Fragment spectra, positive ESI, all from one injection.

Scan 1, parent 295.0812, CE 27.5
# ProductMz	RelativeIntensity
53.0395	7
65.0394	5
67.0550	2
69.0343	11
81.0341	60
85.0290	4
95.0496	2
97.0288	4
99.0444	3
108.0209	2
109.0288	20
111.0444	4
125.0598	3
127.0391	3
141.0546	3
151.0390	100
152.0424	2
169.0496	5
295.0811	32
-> Main product ions: 151.0390 C8H7O3+, 109.0288 C6H5O2+, 81.0341 C5H5O+, 69.0343 C4H5O+. Composition C14H15O7+; not identified further. Confidence 0.99.

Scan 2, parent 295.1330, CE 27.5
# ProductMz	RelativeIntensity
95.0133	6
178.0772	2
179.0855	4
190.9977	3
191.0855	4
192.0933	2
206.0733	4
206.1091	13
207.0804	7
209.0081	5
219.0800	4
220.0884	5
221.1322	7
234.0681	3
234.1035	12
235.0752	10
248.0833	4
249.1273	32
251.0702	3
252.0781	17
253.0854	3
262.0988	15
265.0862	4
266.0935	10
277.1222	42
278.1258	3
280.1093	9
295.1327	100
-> Fragment formulas: 277.1222 C19H17O2+, 249.1273 C18H17O+, 235.0752 C16H11O2+, 207.0804 C15H11O+. Likely formula C19H18O3 ([M+H]+, ion C19H19O3+). Confidence 0.95.
Possible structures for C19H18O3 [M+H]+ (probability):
Cc1coc2c1C(O)C(=O)c1c-2ccc2c1C=CCC2(C)C (in silico) (0.12)
not listed (0.88)

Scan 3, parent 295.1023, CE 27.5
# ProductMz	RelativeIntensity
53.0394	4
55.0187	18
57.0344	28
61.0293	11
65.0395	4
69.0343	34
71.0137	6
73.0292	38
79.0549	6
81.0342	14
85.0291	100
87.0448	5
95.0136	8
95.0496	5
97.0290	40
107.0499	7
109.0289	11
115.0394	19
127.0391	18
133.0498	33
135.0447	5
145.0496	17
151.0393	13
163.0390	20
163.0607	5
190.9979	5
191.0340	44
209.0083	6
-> Peaks explained: 191.0340 C10H7O4+, 97.0290 C5H5O2+, 85.0291 C4H5O2+. Composition C11H19O9+; not identified further. Confidence 1.00.
Possible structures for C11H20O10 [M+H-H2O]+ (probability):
Vicianose, OC1COC(OCC2OC(O)C(O)C(O)C2O)C(O)C1O (0.15)
O=CC(O)C(O)C(O)COC1OC(CO)C(O)C(O)C1O (0.03)
not listed (0.82)

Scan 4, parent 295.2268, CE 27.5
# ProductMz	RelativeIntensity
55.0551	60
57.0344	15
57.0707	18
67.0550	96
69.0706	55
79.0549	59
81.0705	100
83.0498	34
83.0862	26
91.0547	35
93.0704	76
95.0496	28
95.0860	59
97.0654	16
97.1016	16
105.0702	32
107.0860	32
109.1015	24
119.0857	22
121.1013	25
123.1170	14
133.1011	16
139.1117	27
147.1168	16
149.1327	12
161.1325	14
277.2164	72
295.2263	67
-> Assigned ions: 93.0704 C7H9+, 81.0705 C6H9+, 67.0550 C5H7+. Composition C18H31O3+; not identified further. Confidence 1.00.

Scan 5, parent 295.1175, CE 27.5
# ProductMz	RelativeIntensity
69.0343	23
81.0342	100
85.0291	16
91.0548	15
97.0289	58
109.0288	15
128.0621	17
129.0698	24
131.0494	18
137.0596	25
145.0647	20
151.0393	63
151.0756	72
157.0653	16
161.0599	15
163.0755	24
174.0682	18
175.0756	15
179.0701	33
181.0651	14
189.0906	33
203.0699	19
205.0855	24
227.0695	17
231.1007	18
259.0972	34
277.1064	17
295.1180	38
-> Composition C15H19O6+; not identified further. Confidence 0.99.

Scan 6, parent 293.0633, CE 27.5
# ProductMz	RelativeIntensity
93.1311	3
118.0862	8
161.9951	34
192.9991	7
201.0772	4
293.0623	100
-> Unknown.

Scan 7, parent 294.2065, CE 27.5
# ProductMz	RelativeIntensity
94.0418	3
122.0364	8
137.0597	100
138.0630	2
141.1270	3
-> Composition C17H28NO3+; not identified further. Class: Phenols. Confidence 1.00.

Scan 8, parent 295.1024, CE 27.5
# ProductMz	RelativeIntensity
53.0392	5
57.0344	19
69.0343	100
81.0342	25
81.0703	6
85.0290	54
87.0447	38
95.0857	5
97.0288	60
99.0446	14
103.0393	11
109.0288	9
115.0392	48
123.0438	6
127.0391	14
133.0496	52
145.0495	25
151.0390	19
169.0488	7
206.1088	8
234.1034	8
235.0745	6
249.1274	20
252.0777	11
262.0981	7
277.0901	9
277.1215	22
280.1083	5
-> Main product ions: 97.0288 C5H5O2+, 85.0290 C4H5O2+, 69.0343 C4H5O+. Composition C11H19O9+; not identified further. Confidence 1.00.

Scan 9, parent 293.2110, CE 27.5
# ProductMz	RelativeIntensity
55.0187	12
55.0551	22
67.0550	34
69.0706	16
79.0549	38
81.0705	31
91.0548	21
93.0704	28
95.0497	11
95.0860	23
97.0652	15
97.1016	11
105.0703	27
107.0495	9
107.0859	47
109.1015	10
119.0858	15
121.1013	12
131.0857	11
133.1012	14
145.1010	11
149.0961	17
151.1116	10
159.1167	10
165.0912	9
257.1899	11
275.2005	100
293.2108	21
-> Assigned ions: 275.2005 C18H27O2+, 107.0859 C8H11+, 79.0549 C6H7+, 67.0550 C5H7+. Composition C18H29O3+; not identified further. Class: Fatty Acyls. Confidence 1.00.

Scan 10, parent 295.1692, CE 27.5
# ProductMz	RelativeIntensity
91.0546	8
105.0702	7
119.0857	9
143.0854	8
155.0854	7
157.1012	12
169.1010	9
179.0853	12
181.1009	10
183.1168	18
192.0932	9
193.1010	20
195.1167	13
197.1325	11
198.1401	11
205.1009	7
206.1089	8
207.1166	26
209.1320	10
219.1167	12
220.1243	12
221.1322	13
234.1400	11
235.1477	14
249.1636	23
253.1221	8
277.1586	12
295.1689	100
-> Main product ions: 249.1636 C19H21+, 207.1166 C16H15+, 193.1010 C15H13+, 183.1168 C14H15+. Composition C20H23O2+; not identified further. Confidence 0.99.

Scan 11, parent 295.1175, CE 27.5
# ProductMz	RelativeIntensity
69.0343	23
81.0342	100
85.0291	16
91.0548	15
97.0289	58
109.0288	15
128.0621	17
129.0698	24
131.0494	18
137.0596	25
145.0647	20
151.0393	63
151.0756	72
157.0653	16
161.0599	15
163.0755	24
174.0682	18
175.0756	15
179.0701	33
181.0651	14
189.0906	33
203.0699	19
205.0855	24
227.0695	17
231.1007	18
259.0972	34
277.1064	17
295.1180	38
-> Main product ions: 151.0756 C9H11O2+, 81.0342 C5H5O+. Composition C15H19O6+; not identified further. Confidence 0.99.

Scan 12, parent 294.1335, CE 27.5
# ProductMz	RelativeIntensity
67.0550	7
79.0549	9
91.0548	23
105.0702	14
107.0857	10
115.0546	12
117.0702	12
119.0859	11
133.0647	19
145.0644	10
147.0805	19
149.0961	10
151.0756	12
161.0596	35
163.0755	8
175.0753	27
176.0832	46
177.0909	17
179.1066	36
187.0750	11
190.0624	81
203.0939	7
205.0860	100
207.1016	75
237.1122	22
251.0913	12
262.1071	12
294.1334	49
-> Peaks explained: 207.1016 C12H15O3+, 205.0860 C12H13O3+. Composition C15H20NO5+; not identified further. Confidence 0.99.

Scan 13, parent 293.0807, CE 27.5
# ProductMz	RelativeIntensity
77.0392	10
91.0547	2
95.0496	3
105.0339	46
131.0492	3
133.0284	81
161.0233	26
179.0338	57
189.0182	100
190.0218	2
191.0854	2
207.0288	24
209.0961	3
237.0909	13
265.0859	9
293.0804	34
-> Assigned ions: 179.0338 C9H7O4+, 161.0233 C9H5O3+, 133.0284 C8H5O2+, 105.0339 C7H5O+. Composition C18H13O4+; not identified further. Confidence 0.98.

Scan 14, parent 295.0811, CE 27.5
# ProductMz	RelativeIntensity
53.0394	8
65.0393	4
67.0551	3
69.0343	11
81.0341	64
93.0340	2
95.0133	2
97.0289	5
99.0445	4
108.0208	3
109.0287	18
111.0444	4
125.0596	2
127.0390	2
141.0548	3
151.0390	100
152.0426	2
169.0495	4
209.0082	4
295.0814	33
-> Fragments: 151.0390 C8H7O3+, 109.0287 C6H5O2+, 81.0341 C5H5O+. Composition C14H15O7+; not identified further. Confidence 0.99.

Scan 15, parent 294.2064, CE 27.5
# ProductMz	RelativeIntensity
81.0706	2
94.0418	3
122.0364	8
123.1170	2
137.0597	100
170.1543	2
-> Composition C17H28NO3+; not identified further. Confidence 1.00.

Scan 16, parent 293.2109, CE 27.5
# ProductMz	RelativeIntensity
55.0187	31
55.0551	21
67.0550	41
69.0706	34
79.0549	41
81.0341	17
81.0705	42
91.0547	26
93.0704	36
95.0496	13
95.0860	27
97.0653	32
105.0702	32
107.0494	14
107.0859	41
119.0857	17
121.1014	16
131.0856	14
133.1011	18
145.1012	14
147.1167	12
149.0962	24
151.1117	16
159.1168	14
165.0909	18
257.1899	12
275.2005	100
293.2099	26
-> Fragments: 275.2005 C18H27O2+, 107.0859 C8H11+, 93.0704 C7H9+, 81.0705 C6H9+, 79.0549 C6H7+, 67.0550 C5H7+. Composition C18H29O3+; not identified further. Confidence 1.00.

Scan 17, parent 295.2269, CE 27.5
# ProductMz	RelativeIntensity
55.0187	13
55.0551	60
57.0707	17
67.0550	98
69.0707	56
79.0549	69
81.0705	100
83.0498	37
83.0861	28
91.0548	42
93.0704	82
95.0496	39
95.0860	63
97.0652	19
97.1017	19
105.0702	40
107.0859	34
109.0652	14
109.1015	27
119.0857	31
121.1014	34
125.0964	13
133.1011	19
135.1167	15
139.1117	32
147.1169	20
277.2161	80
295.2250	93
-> Fragment formulas: 277.2161 C18H29O2+, 93.0704 C7H9+, 81.0705 C6H9+, 67.0550 C5H7+. [M+H]+ of FA 18:3;O, C18H30O3; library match, given at the level the spectrum supports.

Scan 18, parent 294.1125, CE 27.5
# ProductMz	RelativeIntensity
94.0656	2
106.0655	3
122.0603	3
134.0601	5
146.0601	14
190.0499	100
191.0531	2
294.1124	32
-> Likely formula C18H15NO3 ([M+H]+, ion C18H16NO3+). Confidence 0.92.

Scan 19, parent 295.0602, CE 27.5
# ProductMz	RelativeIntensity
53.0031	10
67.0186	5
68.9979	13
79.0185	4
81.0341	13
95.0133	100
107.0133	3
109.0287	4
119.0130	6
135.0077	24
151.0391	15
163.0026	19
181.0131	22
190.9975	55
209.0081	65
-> Fragment formulas: 181.0131 C8H5O5+, 95.0133 C5H3O2+, 81.0341 C5H5O+. Composition C17H11O5+; not identified further. Confidence 0.96.

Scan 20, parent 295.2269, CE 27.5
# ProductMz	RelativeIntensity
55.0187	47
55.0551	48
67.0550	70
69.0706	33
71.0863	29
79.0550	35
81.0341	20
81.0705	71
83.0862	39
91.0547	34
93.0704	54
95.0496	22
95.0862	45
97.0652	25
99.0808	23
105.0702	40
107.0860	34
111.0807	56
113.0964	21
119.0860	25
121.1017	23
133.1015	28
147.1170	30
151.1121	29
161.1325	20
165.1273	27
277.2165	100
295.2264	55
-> Assigned ions: 277.2165 C18H29O2+, 81.0705 C6H9+, 67.0550 C5H7+. Composition C18H31O3+; not identified further. Confidence 1.00.

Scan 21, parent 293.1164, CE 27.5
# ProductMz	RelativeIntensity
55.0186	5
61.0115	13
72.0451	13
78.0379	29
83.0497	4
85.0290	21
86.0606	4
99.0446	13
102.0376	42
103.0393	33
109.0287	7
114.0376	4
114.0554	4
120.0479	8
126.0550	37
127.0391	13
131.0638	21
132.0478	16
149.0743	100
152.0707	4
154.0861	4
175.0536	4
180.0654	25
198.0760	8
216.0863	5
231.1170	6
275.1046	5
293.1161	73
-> Assigned ions: 180.0654 C9H10NO3+, 149.0743 C5H13N2OS+, 126.0550 C6H8NO2+, 103.0393 C4H7O3+, 102.0376 C4H8NS+, 78.0379 C2H8NS+. Composition C11H21N2O5S+; not identified further. Confidence 0.91.

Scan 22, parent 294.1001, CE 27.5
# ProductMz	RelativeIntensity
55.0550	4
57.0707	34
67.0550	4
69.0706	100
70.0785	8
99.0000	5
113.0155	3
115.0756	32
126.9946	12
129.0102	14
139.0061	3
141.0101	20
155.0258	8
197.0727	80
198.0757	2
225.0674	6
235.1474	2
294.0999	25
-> Fragment formulas: 197.0727 C11H14ClO+, 69.0706 C5H9+, 57.0707 C4H9+. [M+H]+, C14H16ClN3O2, CC(C)(C)C(=O)C(Oc1ccc(Cl)cc1)n1cncn1, Triadimefon [level 2].

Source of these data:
Study organism: Scutellaria barbata
Instrument: Q Exactive
Study: Reference metabolome of Scutellaria barbata, several tissues, redundant spectra removed
